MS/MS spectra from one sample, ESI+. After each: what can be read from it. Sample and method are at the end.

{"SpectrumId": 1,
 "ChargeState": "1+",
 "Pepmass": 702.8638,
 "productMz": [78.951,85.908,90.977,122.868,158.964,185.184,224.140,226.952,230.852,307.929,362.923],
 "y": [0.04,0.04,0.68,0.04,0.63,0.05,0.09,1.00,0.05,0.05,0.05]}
No confident match or formula. It comes off at 747 s.

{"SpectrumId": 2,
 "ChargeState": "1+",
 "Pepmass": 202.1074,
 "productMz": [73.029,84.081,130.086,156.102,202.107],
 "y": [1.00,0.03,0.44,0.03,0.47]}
Ion formula C9H16NO4+; adduct and structure open. Class: Carboxylic acids and derivatives. Confidence 0.99. It comes off at 751 s.
Peak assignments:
  73.029 = C3H5O2+ (C6H11NO2 lost)
  130.086 = C6H12NO2+ (C3H4O2 lost)
  202.107 = C9H16NO4+ (precursor)

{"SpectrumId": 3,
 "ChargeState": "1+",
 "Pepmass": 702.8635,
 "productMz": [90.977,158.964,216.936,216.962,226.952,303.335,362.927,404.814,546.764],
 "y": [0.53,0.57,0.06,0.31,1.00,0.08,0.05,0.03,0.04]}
No annotation. It comes off at 752 s.

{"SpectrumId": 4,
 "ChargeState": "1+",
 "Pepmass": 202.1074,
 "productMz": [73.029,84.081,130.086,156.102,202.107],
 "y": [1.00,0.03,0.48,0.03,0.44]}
Ion formula C9H16NO4+; adduct and structure open. Class: Carboxylic acids and derivatives. Confidence 0.99. It comes off at 756 s.
Peak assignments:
  73.029 = C3H5O2+ (C6H11NO2 lost)
  130.086 = C6H12NO2+ (C3H4O2 lost)
  202.107 = C9H16NO4+ (precursor)

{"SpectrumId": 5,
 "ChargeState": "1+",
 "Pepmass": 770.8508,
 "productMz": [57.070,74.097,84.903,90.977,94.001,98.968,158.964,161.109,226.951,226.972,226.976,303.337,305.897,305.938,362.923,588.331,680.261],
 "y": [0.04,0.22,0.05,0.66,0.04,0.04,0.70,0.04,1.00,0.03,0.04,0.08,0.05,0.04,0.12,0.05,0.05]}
Unknown. It comes off at 760 s.

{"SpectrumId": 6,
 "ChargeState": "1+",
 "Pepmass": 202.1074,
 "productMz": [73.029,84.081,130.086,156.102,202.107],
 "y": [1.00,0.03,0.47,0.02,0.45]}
Ion formula C9H16NO4+; adduct and structure open. Class: Carboxylic acids and derivatives. Confidence 0.99. It comes off at 762 s.
Peak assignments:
  73.029 = C3H5O2+ (C6H11NO2 lost)
  130.086 = C6H12NO2+ (C3H4O2 lost)
  202.107 = C9H16NO4+ (precursor)

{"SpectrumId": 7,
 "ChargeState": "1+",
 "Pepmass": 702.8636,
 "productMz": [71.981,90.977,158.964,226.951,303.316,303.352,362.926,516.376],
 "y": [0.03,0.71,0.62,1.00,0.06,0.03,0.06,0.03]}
No annotation. It comes off at 763 s.

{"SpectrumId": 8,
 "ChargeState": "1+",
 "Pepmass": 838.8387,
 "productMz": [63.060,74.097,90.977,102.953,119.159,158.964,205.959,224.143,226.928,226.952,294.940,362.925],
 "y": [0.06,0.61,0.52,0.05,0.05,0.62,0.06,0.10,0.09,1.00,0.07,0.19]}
Not annotated. It comes off at 763 s.

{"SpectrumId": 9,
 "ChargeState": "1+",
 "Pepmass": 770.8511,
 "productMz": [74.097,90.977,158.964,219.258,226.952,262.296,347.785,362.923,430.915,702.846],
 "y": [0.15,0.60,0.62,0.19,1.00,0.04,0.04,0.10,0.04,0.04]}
No annotation. It comes off at 765 s.

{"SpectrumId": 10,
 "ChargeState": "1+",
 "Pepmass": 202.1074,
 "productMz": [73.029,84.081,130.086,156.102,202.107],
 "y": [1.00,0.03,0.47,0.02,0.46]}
Ion formula C9H16NO4+; adduct and structure open. Class: Carboxylic acids and derivatives. Confidence 0.99. It comes off at 767 s.
Peak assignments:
  73.029 = C3H5O2+ (C6H11NO2 lost)
  130.086 = C6H12NO2+ (C3H4O2 lost)
  202.107 = C9H16NO4+ (precursor)

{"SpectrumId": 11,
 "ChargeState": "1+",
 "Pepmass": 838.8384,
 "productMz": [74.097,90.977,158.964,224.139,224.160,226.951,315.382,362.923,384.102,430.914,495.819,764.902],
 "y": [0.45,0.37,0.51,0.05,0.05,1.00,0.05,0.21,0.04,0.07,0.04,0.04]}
Not annotated. It comes off at 769 s.

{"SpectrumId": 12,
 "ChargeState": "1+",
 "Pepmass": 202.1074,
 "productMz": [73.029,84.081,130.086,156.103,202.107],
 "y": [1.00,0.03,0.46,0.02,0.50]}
Ion formula C9H16NO4+; adduct and structure open. Class: Carboxylic acids and derivatives. Confidence 0.99. It comes off at 773 s.
Peak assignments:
  73.029 = C3H5O2+ (C6H11NO2 lost)
  130.086 = C6H12NO2+ (C3H4O2 lost)
  202.107 = C9H16NO4+ (precursor)

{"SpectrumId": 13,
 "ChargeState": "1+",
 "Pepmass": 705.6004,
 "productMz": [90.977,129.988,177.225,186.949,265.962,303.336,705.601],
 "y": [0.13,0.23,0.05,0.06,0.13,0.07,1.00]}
No annotation. It comes off at 774 s.

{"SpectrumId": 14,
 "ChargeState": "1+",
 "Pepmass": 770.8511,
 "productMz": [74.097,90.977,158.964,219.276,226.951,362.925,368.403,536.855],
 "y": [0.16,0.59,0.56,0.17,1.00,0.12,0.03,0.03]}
Not annotated. It comes off at 776 s.

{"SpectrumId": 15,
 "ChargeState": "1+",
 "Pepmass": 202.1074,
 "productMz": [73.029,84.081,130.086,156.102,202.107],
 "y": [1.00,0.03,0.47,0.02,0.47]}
Ion formula C9H16NO4+; adduct and structure open. Class: Carboxylic acids and derivatives. Confidence 0.99. It comes off at 779 s.
Peak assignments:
  73.029 = C3H5O2+ (C6H11NO2 lost)
  130.086 = C6H12NO2+ (C3H4O2 lost)
  202.107 = C9H16NO4+ (precursor)

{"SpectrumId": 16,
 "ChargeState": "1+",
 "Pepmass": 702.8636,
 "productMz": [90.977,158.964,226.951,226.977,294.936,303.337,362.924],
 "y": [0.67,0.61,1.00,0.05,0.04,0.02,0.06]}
Not annotated. It comes off at 779 s.

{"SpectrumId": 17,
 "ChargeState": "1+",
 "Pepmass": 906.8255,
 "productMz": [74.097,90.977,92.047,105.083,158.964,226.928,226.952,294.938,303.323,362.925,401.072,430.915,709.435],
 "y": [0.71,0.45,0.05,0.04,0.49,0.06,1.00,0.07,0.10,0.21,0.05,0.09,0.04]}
No confident match or formula. It comes off at 781 s.

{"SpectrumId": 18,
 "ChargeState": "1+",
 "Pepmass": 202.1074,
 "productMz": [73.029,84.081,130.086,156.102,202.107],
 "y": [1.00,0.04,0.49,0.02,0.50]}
Ion formula C9H16NO4+; adduct and structure open. Class: Carboxylic acids and derivatives. Confidence 0.99. It comes off at 785 s.
Peak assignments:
  73.029 = C3H5O2+ (C6H11NO2 lost)
  130.086 = C6H12NO2+ (C3H4O2 lost)
  202.107 = C9H16NO4+ (precursor)

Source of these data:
MS platform: Q Exactive
Run details: method: LC-MS/MS positive mode, Q Exactive; run type: pooled QC
Project: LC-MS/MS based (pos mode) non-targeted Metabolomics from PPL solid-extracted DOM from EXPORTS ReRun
